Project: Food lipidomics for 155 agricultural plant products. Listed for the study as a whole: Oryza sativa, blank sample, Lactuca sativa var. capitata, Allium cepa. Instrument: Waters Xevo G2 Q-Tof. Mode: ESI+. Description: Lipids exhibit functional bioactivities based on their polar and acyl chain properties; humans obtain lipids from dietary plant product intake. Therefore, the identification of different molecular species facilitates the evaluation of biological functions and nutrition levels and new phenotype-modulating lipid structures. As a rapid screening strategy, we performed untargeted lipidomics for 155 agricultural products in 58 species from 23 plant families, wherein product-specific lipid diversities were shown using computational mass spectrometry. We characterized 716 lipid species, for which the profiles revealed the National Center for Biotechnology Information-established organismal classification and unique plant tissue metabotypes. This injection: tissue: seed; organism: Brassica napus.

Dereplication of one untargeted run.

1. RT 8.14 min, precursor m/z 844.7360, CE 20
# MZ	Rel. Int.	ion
571.4796	999
573.4847	794	C37H65O4+
577.5284	420
550.4873	411
549.4693	401
547.4749	400	C35H63O4+
549.4905	389	C35H65O4+
545.4597	380	C35H61O4+
844.7393	370	C53H98NO6+ (precursor)
572.4617	234
313.2712	227
575.4922	210	C36H65NO4+•
577.4991	208
149.1327	199	C11H17+
205.1913	190
261.2267	173
546.4389	162
121.1000	158
827.7047	156
546.4636	134
602.5083	118
828.7002	116
233.2231	111
576.4991	110	C36H66NO4+
262.2264	107
318.2563	105	C21H34O2+•
215.1808	95
827.7507	92
572.5048	91	C37H66NO3+
574.5084	89
551.4975	83
574.4700	76
548.4971	74
601.5567	73	C40H73O3+
109.1022	72
547.5031	71
Interpretation: The ion is C53H98NO6+. Likely class: Glycerolipids.

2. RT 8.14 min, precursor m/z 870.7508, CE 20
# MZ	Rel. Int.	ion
573.4842	999
575.5040	959	C37H67O4+
599.5016	869	C39H67O4+
574.4880	674
870.7401	593
571.4675	313
576.5103	290
573.5083	285	C34H69O6+
572.4755	246
853.7266	232	C55H97O6+ loss of NH3
597.4709	193
109.1063	190
600.5087	190	C39H68O4+•
261.2252	146
151.1450	142
237.2257	134
854.7170	128
135.1178	126	C10H15+
261.2112	110
597.4992	106
263.2412	105
133.1035	94
571.4987	93
598.4854	87	C38H64NO4+
854.7619	83
277.2143	80
159.1130	74
709.8951	71
581.4984	68
601.5388	66	C36H73O6+
337.2909	65	C25H37+
601.5079	63
339.2874	61	C21H39O3+
239.2388	58
149.1359	57
147.1196	55
Interpretation: Level 3: TG 52:5 | C55H96O6 | [M+NH4]+. Sum composition; the individual chains are not resolved.

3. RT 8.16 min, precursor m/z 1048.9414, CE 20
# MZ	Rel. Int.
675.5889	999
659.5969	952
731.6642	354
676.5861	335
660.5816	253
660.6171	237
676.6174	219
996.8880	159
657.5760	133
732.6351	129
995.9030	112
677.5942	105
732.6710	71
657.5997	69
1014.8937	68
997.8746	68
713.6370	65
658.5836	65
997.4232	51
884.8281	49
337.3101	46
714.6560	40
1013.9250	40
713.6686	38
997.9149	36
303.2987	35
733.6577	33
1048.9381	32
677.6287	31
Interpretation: Unassigned.

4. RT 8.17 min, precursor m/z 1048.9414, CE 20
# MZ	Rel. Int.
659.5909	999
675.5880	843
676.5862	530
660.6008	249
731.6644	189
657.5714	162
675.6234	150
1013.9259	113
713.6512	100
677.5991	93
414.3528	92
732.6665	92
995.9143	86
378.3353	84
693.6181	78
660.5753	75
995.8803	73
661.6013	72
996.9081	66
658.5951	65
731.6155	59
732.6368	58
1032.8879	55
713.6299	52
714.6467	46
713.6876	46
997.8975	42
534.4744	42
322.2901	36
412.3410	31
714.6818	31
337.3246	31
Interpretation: No confident match or formula.

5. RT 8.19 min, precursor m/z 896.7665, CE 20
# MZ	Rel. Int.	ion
599.5071	999	C39H67O4+
600.5073	471
896.7688	254	C57H102NO6+ (precursor)
601.5137	204
879.7453	195	C57H99O6+ loss of NH3
597.4901	88	C39H65O4+
601.5416	88	C36H73O6+
598.4840	81	C38H64NO4+
602.5068	75
599.4611	62
109.0934	57
880.7220	54
601.4862	53	C38H65O5+
880.7501	50
317.2369	43
263.2361	41	C18H31O+
880.7858	38
121.1043	35
203.1734	33
Interpretation: Level 3: TG 54:6 | C57H98O6 | [M+NH4]+.

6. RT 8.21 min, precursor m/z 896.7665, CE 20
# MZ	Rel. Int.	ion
599.5023	999	C39H67O4+
600.5051	417
896.7625	368	C57H102NO6+ (precursor)
601.5111	356
597.4855	261	C39H65O4+
879.7376	189
602.5215	106
263.2342	66
880.7285	65
265.2451	52
880.7628	51
598.4794	49	C38H64NO4+
261.2235	44
598.5064	38
121.1034	37
337.2666	33
603.5233	31
Interpretation: Lipid: TG 54:6 (C57H98O6, [M+NH4]+).

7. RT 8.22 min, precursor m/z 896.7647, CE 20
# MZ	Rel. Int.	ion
599.4995	999
601.5137	386
600.5037	358
896.7687	326	C57H102NO6+ (precursor)
597.4882	316	C39H65O4+
602.5198	170
598.4873	145
879.7452	145	C57H99O6+ loss of NH3
880.7479	99
109.1034	61
263.2375	58	C18H31O+
135.1189	45
261.2274	44
121.1038	41
603.5290	40
123.1179	39
861.7039	36
880.7042	36
881.7350	36
243.2074	35
147.1161	33
161.1353	32
265.2522	32
Interpretation: Level 3: TG 54:6 | C57H98O6 | [M+NH4]+.

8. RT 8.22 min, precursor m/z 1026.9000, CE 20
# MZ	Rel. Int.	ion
991.8597	999
992.8685	771	C64H114NO6+ loss of CH6O
653.5471	441	C43H73O4+
655.5585	428
993.8644	242
654.5496	241	C42H72NO4+
713.6317	151
656.5637	134
990.8513	117
259.2032	97
714.6431	79	C46H84NO4+
657.5782	73	C43H77O4+
159.0493	72
261.2225	66	C18H29O+
395.3557	58
990.8890	55	C65H116NO5+ loss of 2 H2O
715.6393	50
259.1899	49	C14H27O4+
713.6650	49	C44H89O6+
711.6277	47	C47H83O4+
651.5438	43
599.5278	43
357.2662	41
317.2424	39
159.1180	34
147.1171	31
Interpretation: Formula only (level 4): ion C65H120NO7+; adduct uncertain.

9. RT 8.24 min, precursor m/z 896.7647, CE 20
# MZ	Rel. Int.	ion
599.5009	999	C39H67O4+
601.5166	577	C39H69O4+
597.4872	448	C39H65O4+
600.5057	402
896.7663	364	C57H102NO6+ (precursor)
879.7347	262
602.5212	196
880.7467	149	C57H100O6+•
598.4816	113	C38H64NO4+
598.5034	99	C35H68NO6+
261.2241	85
603.5228	62
135.1172	44	C10H15+
121.1031	43
263.2311	41
109.1019	38
149.1340	38
317.2472	35
339.2874	34
263.2420	34
123.1153	33
861.7476	31
Interpretation: The ion is C57H102NO6+. Likely class: Glycerolipids.

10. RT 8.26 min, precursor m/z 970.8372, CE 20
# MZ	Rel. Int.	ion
659.5951	999	C43H79O4+
615.4984	625	C39H67O5+
660.5916	466	C42H78NO4+
643.5279	412	C41H71O5+
671.5545	412
259.2070	289	C18H27O+
616.4987	279
970.8353	212	C61H112NO7+ (precursor)
936.8033	191	C60H106NO6+ loss of CH6O
935.7853	175
672.5662	169	C43H76O5+•
644.5332	158
277.2176	151	C18H29O2+
597.4866	122	C39H65O4+
953.8095	94
135.1175	88	C10H15+
935.8219	85
159.1188	85
121.1020	80	C9H13+
598.4946	76
954.8010	70
625.5181	64	C41H69O4+
654.5506	62
653.5542	60	C43H73O4+
617.4882	58
187.1513	50
260.2116	50
673.5737	47	C43H77O5+
645.5427	46	C41H73O5+
161.1322	45	C12H17+
241.2036	44
626.5249	44
241.1908	43
655.5638	42	C43H75O4+
147.1198	39
109.1016	39
Interpretation: The ion is C61H112NO7+. Likely class: Glycerolipids.

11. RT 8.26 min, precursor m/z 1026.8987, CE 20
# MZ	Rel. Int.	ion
991.8593	999
992.8719	856	C65H116O6+•
653.5513	504	C43H73O4+
654.5485	280	C42H72NO4+
655.5620	264	C43H75O4+
713.6470	204	C47H85O4+
993.8673	194	C64H115NO6+•
656.5601	142	C42H74NO4+
714.6320	116
895.7643	67
259.2080	54
715.6553	51
989.8354	47
395.3537	39
321.3109	37
260.2169	36
261.2182	36
990.8285	36
317.2491	35
657.5979	35
317.2826	35
261.2318	34
597.5132	30
Interpretation: Precursor ion composition C65H120NO7+; no structure assigned.

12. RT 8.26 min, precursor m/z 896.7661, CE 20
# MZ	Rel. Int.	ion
599.5001	999	C39H67O4+
601.5172	695	C39H69O4+
597.4855	636	C39H65O4+
896.7657	485	C57H102NO6+ (precursor)
600.5026	381
879.7387	268	C57H99O6+ loss of NH3
602.5192	267
598.4930	227	C39H66O4+•
261.2215	117	C18H29O+
880.7258	95
881.7340	86
135.1164	76	C10H15+
880.7626	74
149.1321	67	C11H17+
263.2348	66
121.1018	63	C9H13+
109.1021	56	C8H13+
603.5344	52	C39H71O4+
123.1188	46
265.2483	46
105.0730	45
243.2142	45
339.2847	44
569.4599	38
861.7154	32
317.2411	32
Interpretation: [M+NH4]+ of TG 54:6, C57H98O6 (rule-based lipid annotation).

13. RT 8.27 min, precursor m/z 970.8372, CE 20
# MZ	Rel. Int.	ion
659.5945	999	C43H79O4+
615.4971	739	C39H67O5+
660.6005	548
671.5582	546	C43H75O5+
643.5303	423	C41H71O5+
259.2056	380	C18H27O+
616.5010	341
935.8017	340	C61H107O6+ loss of H2O + NH3
936.8051	294	C60H106NO6+ loss of CH6O
672.5594	256
277.2142	251
970.8234	190
644.5321	189
597.4964	183
661.6057	115
653.5489	109	C43H73O4+
953.8137	106	C61H109O7+ loss of NH3
339.2884	103	C21H39O3+
617.5014	100
955.8328	99
241.1942	85	C18H25+
395.3568	82
135.1176	79	C10H15+
654.5512	76
616.4698	74
613.5123	71
260.2113	70
954.8013	70
315.2310	69	C21H31O2+
121.1027	68
161.1333	63	C12H17+
557.4581	61	C36H61O4+
149.1367	61
937.7891	60
187.1512	57
265.2564	57
Interpretation: The ion is C61H112NO7+. Likely class: Glycerolipids.

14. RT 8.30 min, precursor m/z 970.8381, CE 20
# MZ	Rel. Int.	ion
659.5984	999	C43H79O4+
615.4965	726	C39H67O5+
671.5585	542	C43H75O5+
660.5984	491
672.5613	324
659.5733	310
259.2044	303	C18H27O+
935.8031	285	C61H107O6+ loss of H2O + NH3
616.5023	282
970.8276	259
936.8066	223	C60H106NO6+ loss of CH6O
643.5256	175
277.2156	167	C18H29O2+
597.4850	153	C39H65O4+
321.3185	108
653.5540	104	C43H73O4+
617.5100	98
241.1938	97	C18H25+
954.7969	86
135.1186	78
661.6087	77
644.5308	77
937.8110	75
953.8285	72
654.5516	71
557.4461	65
598.4973	64
673.5560	61
121.1012	57	C9H13+
953.7933	56
149.1324	52	C11H17+
669.4749	50
147.1180	47
187.1489	47	C14H19+
173.1364	46
159.1164	43	C12H15+
Interpretation: The ion is C61H112NO7+. Likely class: Glycerolipids.

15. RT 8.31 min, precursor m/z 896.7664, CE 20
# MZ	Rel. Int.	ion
896.7700	999	C57H102NO6+ (precursor)
599.5028	961	C39H67O4+
597.4805	644
601.5074	611	C38H67NO4+•
598.4907	417
601.5321	399
602.5237	341	C39H70O4+•
600.4994	324	C38H66NO4+
880.7401	266	C56H98NO6+ loss of CH4
261.2205	232	C18H29O+
879.7540	226
629.5488	220	C41H73O4+
600.5226	208	C35H70NO6+
569.4509	200
597.5078	180	C36H69O6+
879.7228	170
121.1009	136	C9H13+
629.5299	95
600.4720	91
573.4869	90	C37H65O4+
623.5068	89	C41H67O4+
881.7344	86
149.1337	86
570.4643	80
627.5326	76	C41H71O4+
243.2091	71
367.3089	71
109.1012	67	C8H13+
337.2874	66	C25H37+
603.5234	64
339.2722	60
624.5020	54	C40H66NO4+
123.1177	53	C9H15+
125.1011	52
135.1212	52
133.1001	50
Interpretation: The ion is C57H102NO6+. Likely class: Glycerolipids.

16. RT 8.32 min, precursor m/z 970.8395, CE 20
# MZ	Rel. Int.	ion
659.5946	999	C43H79O4+
615.4905	619
671.5573	420	C43H75O5+
660.5982	419
259.2048	297	C18H27O+
672.5569	263	C42H74NO5+
616.4946	252
935.8100	240	C61H107O6+ loss of H2O + NH3
277.2196	190
970.8361	163	C61H112NO7+ (precursor)
597.4891	161	C39H65O4+
653.5403	148	C42H71NO4+•
936.8018	129	C60H106NO6+ loss of CH6O
643.5186	96
673.5654	80
953.8134	77	C61H109O7+ loss of NH3
661.6055	73
954.8134	72	C60H108NO7+ loss of CH4
241.1921	72
278.2226	62
654.5406	56
937.8195	56
149.1323	51	C11H17+
936.8333	49
161.1315	48
617.5177	44	C39H69O5+
315.2281	44
613.5219	43	C40H69O4+
557.4481	43
157.0962	43
135.1177	41	C10H15+
205.1610	40
260.2128	39
109.1012	39
231.2135	37
121.1021	37
Interpretation: The ion is C61H112NO7+. Likely class: Glycerolipids.

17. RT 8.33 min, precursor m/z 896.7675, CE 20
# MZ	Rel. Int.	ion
896.7687	999	C57H102NO6+ (precursor)
599.5040	882	C39H67O4+
601.5182	796	C39H69O4+
597.4866	637	C39H65O4+
602.5201	508
879.7418	410	C57H99O6+ loss of NH3
598.4892	377
569.4627	273
881.7250	269
629.5552	268
880.7531	256	C57H100O6+•
600.5005	246	C38H66NO4+
595.4669	229
136.1143	180
273.2362	175
261.2249	142
135.1174	115	C10H15+
573.4824	113
122.1031	111
570.4758	104	C33H64NO6+
629.5224	95
601.5564	94	C40H73O3+
630.5526	94
880.7244	93
243.2091	89
624.5123	86
570.4543	79	C36H60NO4+
596.4865	75	C35H66NO6+
134.1080	67
109.1064	66
123.1209	63
263.2354	60	C18H31O+
317.2403	56
149.1338	54
147.1166	53	C11H15+
627.5420	52
Interpretation: The ion is C57H102NO6+. Likely class: Glycerolipids.

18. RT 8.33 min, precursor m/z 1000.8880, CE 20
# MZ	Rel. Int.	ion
965.8516	999	C63H113O6+ loss of H2O + NH3
966.8527	671	C62H112NO6+ loss of CH6O
687.6249	368	C45H83O4+
261.2175	351
655.5659	342	C43H75O4+
627.5374	302	C41H71O4+
967.8555	286
656.5656	273
627.5091	218
688.6272	205	C44H82NO4+
628.5314	176	C40H70NO4+
629.5454	155
685.6052	152
261.2292	147
657.5758	144
317.2479	123	C21H33O2+
243.2122	120	C18H27+
967.8838	105
125.1288	89
367.3205	67	C23H43O3+
948.8434	64	C62H110NO5+ loss of CH8O2
262.2230	63
319.2983	57	C22H39O+
163.1468	51
395.3492	48
644.1569	46
553.5046	45
293.2780	44
135.1193	42
968.8680	42	C62H114NO6+ loss of CH4O
601.5126	37
962.8350	36
949.8421	35
965.7543	32
Interpretation: The ion is C63H118NO7+.
